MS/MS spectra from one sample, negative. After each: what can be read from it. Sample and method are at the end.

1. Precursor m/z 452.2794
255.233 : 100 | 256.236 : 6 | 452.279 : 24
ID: lysophosphatidylethanolamine; LPE 16:0; C21H44NO7P; [M-H]-. RT 305 s. Energy setting: 28.

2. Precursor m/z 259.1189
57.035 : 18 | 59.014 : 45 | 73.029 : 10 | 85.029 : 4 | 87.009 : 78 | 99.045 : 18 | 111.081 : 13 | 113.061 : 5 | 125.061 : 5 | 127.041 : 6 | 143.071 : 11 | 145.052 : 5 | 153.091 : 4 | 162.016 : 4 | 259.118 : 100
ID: Main product ions: 99.045 C5H7O2-, 87.009 C3H3O3-, 59.014 C2H3O2-, 57.035 C3H5O-. Ion formula C12H19O6-; adduct and structure open. (p = 1.00). RT 308 s. Energy setting: 28.

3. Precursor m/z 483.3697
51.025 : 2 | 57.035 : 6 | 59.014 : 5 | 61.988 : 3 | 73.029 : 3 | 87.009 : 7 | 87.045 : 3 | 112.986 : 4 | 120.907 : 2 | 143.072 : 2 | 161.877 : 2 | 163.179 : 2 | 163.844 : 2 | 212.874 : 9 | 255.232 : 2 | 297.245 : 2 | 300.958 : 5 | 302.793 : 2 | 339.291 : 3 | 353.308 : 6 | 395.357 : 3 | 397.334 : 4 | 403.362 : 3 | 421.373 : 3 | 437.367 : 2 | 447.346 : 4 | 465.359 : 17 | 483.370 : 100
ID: Fragment formulas: 465.359 C28H49O5-, 397.334 C24H45O4-, 353.308 C22H41O3-, 87.009 C3H3O3-, 59.014 C2H3O2-, 57.035 C3H5O-. Ion formula C28H51O6-; adduct and structure open. (p = 0.99). RT 308 s. Energy setting: 28.

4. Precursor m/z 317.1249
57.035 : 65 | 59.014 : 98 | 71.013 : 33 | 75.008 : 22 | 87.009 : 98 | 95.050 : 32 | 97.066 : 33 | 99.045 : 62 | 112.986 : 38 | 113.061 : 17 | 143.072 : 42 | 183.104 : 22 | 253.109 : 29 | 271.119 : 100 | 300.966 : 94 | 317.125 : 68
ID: Peaks explained: 271.119 C13H19O6-, 87.009 C3H3O3-, 59.014 C2H3O2-. Ion formula C14H21O8-; adduct and structure open. (p = 0.94). RT 301 s. Energy setting: 28.

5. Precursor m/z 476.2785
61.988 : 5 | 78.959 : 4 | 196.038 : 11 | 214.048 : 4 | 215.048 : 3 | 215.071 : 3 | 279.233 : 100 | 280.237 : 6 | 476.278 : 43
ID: Assigned ions: 279.233 C18H31O2-, 196.038 C5H11NO5P-, 78.959 O3P-. Level 3: LPE 18:2 | C23H44NO7P | [M-H]-. RT 301 s. Energy setting: 28.

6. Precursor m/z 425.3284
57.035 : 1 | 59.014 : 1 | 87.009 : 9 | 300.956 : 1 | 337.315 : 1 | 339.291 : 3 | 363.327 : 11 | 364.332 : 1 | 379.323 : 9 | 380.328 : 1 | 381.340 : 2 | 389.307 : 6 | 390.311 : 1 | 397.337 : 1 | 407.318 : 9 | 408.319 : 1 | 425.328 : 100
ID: Ion formula C25H45O5-; adduct and structure open. (p = 0.99). RT 305 s. Energy setting: 28.

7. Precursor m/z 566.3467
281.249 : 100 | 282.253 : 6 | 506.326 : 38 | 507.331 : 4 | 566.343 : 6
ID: Peaks explained: 506.326 C25H49NO7P-, 281.249 C18H33O2-. Level 3: LPC 18:1 | C26H52NO7P | [M+HCOO]-. RT 306 s. Energy setting: 28.

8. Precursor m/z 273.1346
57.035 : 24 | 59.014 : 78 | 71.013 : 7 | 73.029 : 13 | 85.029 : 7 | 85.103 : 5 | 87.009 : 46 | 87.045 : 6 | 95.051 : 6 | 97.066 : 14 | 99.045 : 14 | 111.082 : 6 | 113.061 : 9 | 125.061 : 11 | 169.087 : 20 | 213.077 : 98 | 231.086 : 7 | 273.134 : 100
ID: Fragment formulas: 213.077 C10H13O5-, 169.087 C9H13O3-, 97.066 C6H9O-, 87.009 C3H3O3-, 59.014 C2H3O2-, 57.035 C3H5O-. Ion formula C13H21O6-; adduct and structure open. (p = 1.00). RT 301 s. Energy setting: 28.

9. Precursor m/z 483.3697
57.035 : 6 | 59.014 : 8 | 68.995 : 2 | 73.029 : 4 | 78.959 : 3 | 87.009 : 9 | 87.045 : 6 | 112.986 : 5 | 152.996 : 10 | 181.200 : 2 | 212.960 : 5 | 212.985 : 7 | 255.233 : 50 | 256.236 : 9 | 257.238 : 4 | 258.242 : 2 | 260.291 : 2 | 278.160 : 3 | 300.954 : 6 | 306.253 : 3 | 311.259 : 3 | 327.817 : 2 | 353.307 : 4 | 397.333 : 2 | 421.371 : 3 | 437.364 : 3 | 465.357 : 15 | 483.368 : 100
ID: Peaks explained: 255.233 C16H31O2-, 87.009 C3H3O3-, 59.014 C2H3O2-, 57.035 C3H5O-. Ion formula C28H51O6-; adduct and structure open. (p = 0.98). RT 300 s. Energy setting: 28.

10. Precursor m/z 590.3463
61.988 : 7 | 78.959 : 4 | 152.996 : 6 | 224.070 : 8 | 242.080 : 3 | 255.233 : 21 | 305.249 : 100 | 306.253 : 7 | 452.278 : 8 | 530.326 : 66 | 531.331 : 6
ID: Peaks explained: 530.326 C27H49NO7P-, 305.249 C20H33O2-. Fragments are those of a lysophosphatidylcholine. Mass fits LPC 20:3, C28H52NO7P, as [M+HCOO]-. Double-bond position and branching are not determined. RT 302 s. Energy setting: 28.

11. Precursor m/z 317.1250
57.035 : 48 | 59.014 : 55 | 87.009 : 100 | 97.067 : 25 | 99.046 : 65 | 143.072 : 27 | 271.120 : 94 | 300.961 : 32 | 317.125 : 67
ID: Fragments: 271.120 C13H19O6-, 99.046 C5H7O2-, 87.009 C3H3O3-. Ion formula C14H21O8-; adduct and structure open. (p = 0.94). RT 310 s. Energy setting: 28.

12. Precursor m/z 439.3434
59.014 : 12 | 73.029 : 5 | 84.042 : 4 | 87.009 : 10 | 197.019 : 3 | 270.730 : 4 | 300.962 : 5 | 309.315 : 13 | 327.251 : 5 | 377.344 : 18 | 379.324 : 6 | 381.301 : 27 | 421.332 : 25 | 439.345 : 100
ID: Peaks explained: 421.332 C26H45O4-, 381.301 C23H41O4-, 377.344 C25H45O2-. Ion formula C26H47O5-; adduct and structure open. (p = 0.97). RT 302 s. Energy setting: 28.

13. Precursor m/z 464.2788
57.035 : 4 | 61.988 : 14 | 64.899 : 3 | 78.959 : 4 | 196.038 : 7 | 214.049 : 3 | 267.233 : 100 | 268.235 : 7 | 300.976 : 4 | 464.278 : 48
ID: Main product ions: 267.233 C17H31O2-, 196.038 C5H11NO5P-. Lipid: LPE 17:1 (C22H44NO7P, [M-H]-). RT 304 s. Energy setting: 28.

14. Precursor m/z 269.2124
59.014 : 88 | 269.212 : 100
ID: Ion formula C16H29O3-; adduct and structure open. (p = 0.99). RT 300 s. Energy setting: 28.

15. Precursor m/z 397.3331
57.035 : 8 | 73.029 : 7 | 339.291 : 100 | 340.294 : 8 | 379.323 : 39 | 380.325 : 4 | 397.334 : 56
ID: Peaks explained: 379.323 C24H43O3-, 339.291 C21H39O3-. Ion formula C24H45O4-; adduct and structure open. (p = 1.00). RT 308 s. Energy setting: 28.

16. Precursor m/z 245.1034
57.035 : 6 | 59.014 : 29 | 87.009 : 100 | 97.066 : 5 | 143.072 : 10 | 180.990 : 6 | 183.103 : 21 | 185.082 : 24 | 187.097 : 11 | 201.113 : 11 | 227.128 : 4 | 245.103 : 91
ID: Peaks explained: 185.082 C9H13O4-, 87.009 C3H3O3-, 59.014 C2H3O2-. Ion formula C11H17O6-; adduct and structure open. (p = 1.00). RT 307 s. Energy setting: 28.

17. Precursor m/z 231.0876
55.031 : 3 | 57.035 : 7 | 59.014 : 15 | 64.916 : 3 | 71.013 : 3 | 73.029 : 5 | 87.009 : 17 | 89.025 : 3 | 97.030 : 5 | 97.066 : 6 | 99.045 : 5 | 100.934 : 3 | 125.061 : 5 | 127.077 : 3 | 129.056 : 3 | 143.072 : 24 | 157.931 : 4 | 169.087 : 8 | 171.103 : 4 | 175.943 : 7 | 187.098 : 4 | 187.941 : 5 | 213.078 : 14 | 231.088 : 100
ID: Peaks explained: 213.078 C10H13O5-, 169.087 C9H13O3-, 143.072 C7H11O3-, 87.009 C3H3O3-, 59.014 C2H3O2-, 57.035 C3H5O-. Ion formula C10H15O6-; adduct and structure open. (p = 1.00). RT 303 s. Energy setting: 28.

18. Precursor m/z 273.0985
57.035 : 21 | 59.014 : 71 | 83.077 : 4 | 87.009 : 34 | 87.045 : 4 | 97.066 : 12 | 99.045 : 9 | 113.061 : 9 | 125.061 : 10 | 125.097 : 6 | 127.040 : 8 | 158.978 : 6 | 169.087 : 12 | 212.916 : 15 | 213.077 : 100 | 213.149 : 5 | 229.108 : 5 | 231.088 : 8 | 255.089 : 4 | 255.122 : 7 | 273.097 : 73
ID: Assigned ions: 213.077 C10H13O5-, 87.009 C3H3O3-, 59.014 C2H3O2-, 57.035 C3H5O-. Ion formula C12H17O7-; adduct and structure open. (p = 0.99). RT 306 s. Energy setting: 28.

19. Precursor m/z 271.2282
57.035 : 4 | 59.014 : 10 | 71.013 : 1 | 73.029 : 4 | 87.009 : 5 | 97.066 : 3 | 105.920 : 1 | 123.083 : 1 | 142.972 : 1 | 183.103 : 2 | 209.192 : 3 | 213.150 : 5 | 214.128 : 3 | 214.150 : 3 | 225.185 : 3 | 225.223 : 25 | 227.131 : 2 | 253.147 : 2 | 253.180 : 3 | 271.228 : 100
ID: Assigned ions: 225.223 C15H29O-, 59.014 C2H3O2-. Ion formula C16H31O3-; adduct and structure open. (p = 0.96). RT 309 s. Energy setting: 28.

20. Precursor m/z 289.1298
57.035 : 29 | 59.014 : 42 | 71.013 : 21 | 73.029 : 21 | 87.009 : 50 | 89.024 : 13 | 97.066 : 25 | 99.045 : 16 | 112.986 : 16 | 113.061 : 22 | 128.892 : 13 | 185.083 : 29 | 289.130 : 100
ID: Fragments: 185.083 C9H13O4-, 113.061 C6H9O2-, 97.066 C6H9O-, 87.009 C3H3O3-, 59.014 C2H3O2-, 57.035 C3H5O-. Best ion formula, uncertain: C13H21O7-. (p = 0.73). RT 300 s. Energy setting: 28.

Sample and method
Species: Mus musculus
MS platform: Thermo Q Exactive HF hybrid Orbitrap
Material: liver
Medium: standard chow diet
Data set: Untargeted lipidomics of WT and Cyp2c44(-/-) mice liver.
